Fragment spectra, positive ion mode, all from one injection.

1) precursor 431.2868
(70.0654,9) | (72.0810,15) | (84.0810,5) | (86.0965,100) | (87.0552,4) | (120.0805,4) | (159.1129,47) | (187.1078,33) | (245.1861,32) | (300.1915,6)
Ion C20H39N4O6+, likely [M+H]+ of C20H38N4O6; structure open. Likely class: Carboxylic acids and derivatives. Confidence 0.98. tR 3.0 min.
Annotated peaks: m/z 70.0654 C4H8N+; m/z 72.0810 C4H10N+; m/z 84.0810 C5H10N+; m/z 86.0965 C5H12N+; m/z 87.0552 C3H7N2O+; m/z 120.0805 C8H10N+; m/z 159.1129 C7H15N2O2+; m/z 187.1078 C8H15N2O3+; m/z 245.1861 C12H25N2O3+; m/z 300.1915 C14H26N3O4+

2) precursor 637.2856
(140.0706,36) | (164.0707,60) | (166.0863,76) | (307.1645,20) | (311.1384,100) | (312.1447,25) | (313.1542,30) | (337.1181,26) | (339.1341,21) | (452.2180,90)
Ion C33H41N4O9+, likely [M+H]+ of C33H40N4O9; structure open. Likely class: Tetrapyrroles and derivatives. Confidence 0.91. tR 3.1 min.
Annotated peaks: m/z 140.0706 C7H10NO2+; m/z 164.0707 C9H10NO2+; m/z 166.0863 C9H12NO2+; m/z 307.1645 C16H23N2O4+; m/z 311.1384 C18H19N2O3+; m/z 313.1542 C18H21N2O3+; m/z 337.1181 C19H17N2O4+; m/z 339.1341 C19H19N2O4+; m/z 452.2180 C25H30N3O5+
Structure candidates for C33H40N4O9 [M+H]+, most likely first: 0.06 CC1=C(CCC(=O)O)C(=Cc2[nH]c(CC3NC(=O)C(C(O)CO)=C3C)c(C)c2CCC(=O)O)N=C1C=C1NC(=O)C(C)=C1CCO (in silico); 0.05 Cc1c(C=O)[nH]c(Cc2[nH]c3c(c2C)C(=O)C(C(=O)O)C3c2[nH]c(CC3NC(=O)C(CO)C3C)c(C)c2CCC(=O)O)c1CCO (in silico); 0.89 none of these

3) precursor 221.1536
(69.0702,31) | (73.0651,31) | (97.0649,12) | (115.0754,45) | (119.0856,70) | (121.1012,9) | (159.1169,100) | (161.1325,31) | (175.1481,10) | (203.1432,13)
Composition C14H21O2+; not identified further. Confidence 1.00. tR 2.9 min.
Annotated peaks: m/z 69.0702 C5H9+; m/z 73.0651 C4H9O+; m/z 97.0649 C6H9O+; m/z 115.0754 C6H11O2+; m/z 119.0856 C9H11+; m/z 121.1012 C9H13+; m/z 159.1169 C12H15+ (C2H6O2 lost); m/z 161.1325 C12H17+ (C2H4O2 lost); m/z 175.1481 C13H19+ (CH2O2 lost); m/z 203.1432 C14H19O+ (H2O lost)

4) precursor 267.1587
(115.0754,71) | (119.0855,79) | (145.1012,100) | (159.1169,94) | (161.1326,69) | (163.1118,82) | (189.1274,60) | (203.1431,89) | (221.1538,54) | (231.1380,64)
Composition C15H23O4+; not identified further. Confidence 1.00. tR 2.9 min.
Annotated peaks: m/z 115.0754 C6H11O2+; m/z 119.0855 C9H11+; m/z 145.1012 C11H13+; m/z 159.1169 C12H15+; m/z 161.1326 C12H17+; m/z 163.1118 C11H15O+; m/z 189.1274 C13H17O+ (C2H6O3 lost); m/z 203.1431 C14H19O+ (CH2O2 + H2O lost); m/z 221.1538 C14H21O2+ (CH2O2 lost); m/z 231.1380 C15H19O2+ (2 H2O lost)

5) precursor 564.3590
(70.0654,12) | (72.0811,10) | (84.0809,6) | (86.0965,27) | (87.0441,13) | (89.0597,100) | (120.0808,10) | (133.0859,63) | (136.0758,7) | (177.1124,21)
Composition C24H54NO13+; not identified further. Likely class: Organooxygen compounds. Confidence 1.00. tR 3.0 min.
Annotated peaks: m/z 87.0441 C4H7O2+; m/z 89.0597 C4H9O2+; m/z 133.0859 C6H13O3+; m/z 177.1124 C8H17O4+

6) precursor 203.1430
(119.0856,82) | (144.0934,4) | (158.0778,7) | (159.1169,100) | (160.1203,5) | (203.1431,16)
Composition C14H19O+; not identified further. May be an in-source fragment. Confidence 0.99. tR 2.9 min.
Annotated peaks: m/z 119.0856 C9H11+ (C5H8O lost); m/z 159.1169 C12H15+ (C2H4O lost); m/z 203.1431 precursor

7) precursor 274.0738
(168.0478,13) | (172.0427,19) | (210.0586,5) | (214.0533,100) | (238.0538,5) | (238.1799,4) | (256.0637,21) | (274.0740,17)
Ion C11H16NO5S+, likely [M+H]+ of C11H15NO5S; structure open. Confidence 0.77. tR 3.1 min.
Annotated peaks: m/z 168.0478 C8H10NOS+; m/z 172.0427 C7H10NO2S+; m/z 210.0586 C10H12NO2S+ (CH2O2 + H2O lost); m/z 214.0533 C9H12NO3S+ (C2H4O2 lost); m/z 238.0538 C11H12NO3S+ (2 H2O lost); m/z 256.0637 C11H14NO4S+ (H2O lost); m/z 274.0740 precursor

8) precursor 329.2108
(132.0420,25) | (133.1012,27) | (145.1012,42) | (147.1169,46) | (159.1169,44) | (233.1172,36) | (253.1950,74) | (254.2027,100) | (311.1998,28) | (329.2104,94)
Composition C21H29O3+; not identified further. Likely class: Steroids and steroid derivatives. Confidence 1.00. tR 3.1 min.
Annotated peaks: m/z 133.1012 C10H13+; m/z 145.1012 C11H13+; m/z 147.1169 C11H15+; m/z 159.1169 C12H15+; m/z 233.1172 C14H17O3+ (C7H12 lost); m/z 253.1950 C19H25+ (C2H4O3 lost); m/z 254.2027 C19H26+•; m/z 311.1998 C21H27O2+ (H2O lost); m/z 329.2104 precursor

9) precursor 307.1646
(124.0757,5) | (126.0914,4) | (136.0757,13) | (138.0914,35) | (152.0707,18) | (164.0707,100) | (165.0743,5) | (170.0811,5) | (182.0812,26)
Composition C16H23N2O4+; not identified further. Confidence 0.99. tR 3.0 min.
Annotated peaks: m/z 124.0757 C7H10NO+; m/z 126.0914 C7H12NO+; m/z 136.0757 C8H10NO+; m/z 138.0914 C8H12NO+; m/z 152.0707 C8H10NO2+; m/z 164.0707 C9H10NO2+; m/z 170.0811 C8H12NO3+; m/z 182.0812 C9H12NO3+

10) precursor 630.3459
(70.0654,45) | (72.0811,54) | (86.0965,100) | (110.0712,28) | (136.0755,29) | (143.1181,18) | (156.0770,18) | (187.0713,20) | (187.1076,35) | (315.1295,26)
Ion C27H48N7O10+, likely [M+H]+ of C27H47N7O10; structure open. Confidence 0.90. tR 3.0 min.
Annotated peaks: m/z 70.0654 C4H8N+; m/z 72.0811 C4H10N+; m/z 86.0965 C5H12N+; m/z 110.0712 C5H8N3+; m/z 136.0755 C8H10NO+; m/z 143.1181 C7H15N2O+; m/z 156.0770 C6H10N3O2+; m/z 187.0713 C7H11N2O4+; m/z 187.1076 C8H15N2O3+

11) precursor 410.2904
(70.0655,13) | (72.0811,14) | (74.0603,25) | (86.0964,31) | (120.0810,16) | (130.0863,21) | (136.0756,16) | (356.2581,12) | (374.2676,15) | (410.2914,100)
Ion formula probably C23H40NO5+. Confidence 0.53. tR 3.0 min.
Annotated peaks: m/z 70.0655 C4H8N+; m/z 72.0811 C4H10N+; m/z 74.0603 C3H8NO+; m/z 86.0964 C5H12N+; m/z 120.0810 C8H10N+; m/z 130.0863 C6H12NO2+; m/z 136.0756 C8H10NO+; m/z 356.2581 C23H34NO2+ (3 H2O lost); m/z 374.2676 C23H36NO3+ (2 H2O lost); m/z 410.2914 precursor

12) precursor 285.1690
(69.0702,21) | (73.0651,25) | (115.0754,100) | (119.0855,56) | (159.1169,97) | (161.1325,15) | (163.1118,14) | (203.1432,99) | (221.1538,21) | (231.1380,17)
Composition C15H25O5+; not identified further. Confidence 0.99. tR 2.9 min.
Annotated peaks: m/z 69.0702 C5H9+; m/z 73.0651 C4H9O+; m/z 115.0754 C6H11O2+; m/z 119.0855 C9H11+; m/z 159.1169 C12H15+; m/z 161.1325 C12H17+; m/z 163.1118 C11H15O+; m/z 203.1432 C14H19O+ (CH6O4 lost); m/z 221.1538 C14H21O2+ (CH2O2 + H2O lost); m/z 231.1380 C15H19O2+ (3 H2O lost)

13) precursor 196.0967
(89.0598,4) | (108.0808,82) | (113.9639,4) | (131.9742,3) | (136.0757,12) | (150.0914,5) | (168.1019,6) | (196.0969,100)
Ion C10H14NO3+, likely [M+H]+ of C10H13NO3; structure open. Confidence 0.92. tR 3.1 min.
Annotated peaks: m/z 89.0598 C4H9O2+; m/z 108.0808 C7H10N+ (C3H4O3 lost); m/z 136.0757 C8H10NO+ (C2H4O2 lost); m/z 150.0914 C9H12NO+ (CH2O2 lost); m/z 168.1019 C9H14NO2+ (CO lost); m/z 196.0969 precursor
Structure candidates for C10H13NO3 [M+H]+, most likely first: 0.47 3-(5-formyl-2,4-dimethyl-1H-pyrrol-3-yl)propanoic acid, Cc1[nH]c(C=O)c(C)c1CCC(=O)O; 0.04 3-(2-formyl-4,5-dimethyl-1H-pyrrol-3-yl)propanoic acid, Cc1[nH]c(C=O)c(CCC(=O)O)c1C; 0.03 3-(4-ethyl-5-formyl-1H-pyrrol-3-yl)propanoic acid, CCc1c(CCC(=O)O)c[nH]c1C=O; 0.03 3-(3-formyl-2,4-dimethylpyrrol-1-yl)propanoic acid, Cc1cn(CCC(=O)O)c(C)c1C=O; 0.43 none of these

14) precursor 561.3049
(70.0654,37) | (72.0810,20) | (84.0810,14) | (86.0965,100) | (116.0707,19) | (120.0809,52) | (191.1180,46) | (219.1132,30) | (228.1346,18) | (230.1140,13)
Ion C27H41N6O7+, likely [M+H]+ of C27H40N6O7; structure open. Likely class: Polypeptides. Confidence 0.93. tR 3.0 min.
Annotated peaks: m/z 70.0654 C4H8N+; m/z 72.0810 C4H10N+; m/z 84.0810 C5H10N+; m/z 86.0965 C5H12N+; m/z 116.0707 C5H10NO2+; m/z 120.0809 C8H10N+; m/z 191.1180 C11H15N2O+; m/z 219.1132 C12H15N2O2+; m/z 228.1346 C10H18N3O3+; m/z 230.1140 C9H16N3O4+

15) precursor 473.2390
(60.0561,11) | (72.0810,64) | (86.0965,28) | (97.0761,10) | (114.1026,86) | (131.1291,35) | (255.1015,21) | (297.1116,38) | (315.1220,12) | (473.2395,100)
Ion C24H33N4O6+, likely [M+H]+ of C24H32N4O6; structure open. Confidence 0.93. tR 3.1 min.
Annotated peaks: m/z 72.0810 C4H10N+; m/z 86.0965 C5H12N+; m/z 97.0761 C5H9N2+; m/z 114.1026 C5H12N3+; m/z 131.1291 C5H15N4+; m/z 255.1015 C16H15O3+; m/z 297.1116 C18H17O4+; m/z 315.1220 C18H19O5+; m/z 473.2395 precursor

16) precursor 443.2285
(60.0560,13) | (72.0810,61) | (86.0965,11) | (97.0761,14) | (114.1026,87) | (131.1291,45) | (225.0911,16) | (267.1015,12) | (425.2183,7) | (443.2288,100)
Ion C23H31N4O5+, likely [M+H]+ of C23H30N4O5; structure open. Confidence 0.99. tR 3.1 min.
Annotated peaks: m/z 72.0810 C4H10N+; m/z 86.0965 C5H12N+; m/z 97.0761 C5H9N2+; m/z 114.1026 C5H12N3+; m/z 131.1291 C5H15N4+; m/z 225.0911 C15H13O2+; m/z 267.1015 C17H15O3+; m/z 425.2183 C23H29N4O4+ (H2O lost); m/z 443.2288 precursor

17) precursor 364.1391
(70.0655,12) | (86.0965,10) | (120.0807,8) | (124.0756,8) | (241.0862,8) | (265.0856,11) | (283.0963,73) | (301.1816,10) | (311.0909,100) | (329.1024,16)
Ion C18H22NO7+, likely [M+NH4]+ of C18H18O7; structure open. Confidence 0.94. tR 3.2 min.
Annotated peaks: m/z 241.0862 C15H13O3+; m/z 265.0856 C17H13O3+ (CH9NO4 lost); m/z 283.0963 C17H15O4+ (CH7NO3 lost); m/z 311.0909 C18H15O5+ (2 H2O + NH3 lost); m/z 329.1024 C18H17O6+ (H2O + NH3 lost)

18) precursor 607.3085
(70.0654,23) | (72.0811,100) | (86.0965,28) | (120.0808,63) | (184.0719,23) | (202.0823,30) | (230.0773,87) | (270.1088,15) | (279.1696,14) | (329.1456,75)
Ion C28H43N6O9+, likely [M+H]+ of C28H42N6O9; structure open. Confidence 1.00. tR 3.2 min.
Annotated peaks: m/z 70.0654 C4H8N+; m/z 72.0811 C4H10N+; m/z 86.0965 C5H12N+; m/z 120.0808 C8H10N+; m/z 184.0719 C7H10N3O3+; m/z 202.0823 C7H12N3O4+; m/z 230.0773 C8H12N3O5+; m/z 270.1088 C11H16N3O5+; m/z 279.1696 C15H23N2O3+; m/z 329.1456 C13H21N4O6+

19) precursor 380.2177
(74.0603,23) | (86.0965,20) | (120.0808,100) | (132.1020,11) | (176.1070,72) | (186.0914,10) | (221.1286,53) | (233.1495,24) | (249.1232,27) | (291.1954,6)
Ion C19H30N3O5+, likely [M+H]+ of C19H29N3O5; structure open. Confidence 0.98. tR 3.1 min.
Annotated peaks: m/z 74.0603 C3H8NO+; m/z 86.0965 C5H12N+; m/z 120.0808 C8H10N+; m/z 132.1020 C6H14NO2+; m/z 176.1070 C11H14NO+; m/z 186.0914 C12H12NO+; m/z 221.1286 C12H17N2O2+; m/z 233.1495 C10H21N2O4+; m/z 249.1232 C13H17N2O3+; m/z 291.1954 C18H27O3+ (CH3N3O2 lost)

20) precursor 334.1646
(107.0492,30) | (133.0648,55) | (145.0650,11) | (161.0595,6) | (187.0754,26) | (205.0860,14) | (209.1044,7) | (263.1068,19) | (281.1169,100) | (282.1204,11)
Ion C18H24NO5+, likely [M+NH4]+ of C18H20O5; structure open. Confidence 0.95. tR 3.2 min.
Annotated peaks: m/z 107.0492 C7H7O+; m/z 133.0648 C9H9O+; m/z 145.0650 C10H9O+; m/z 161.0595 C10H9O2+; m/z 187.0754 C12H11O2+; m/z 205.0860 C12H13O3+; m/z 263.1068 C18H15O2+ (H9NO3 lost); m/z 281.1169 C18H17O3+ (2 H2O + NH3 lost)
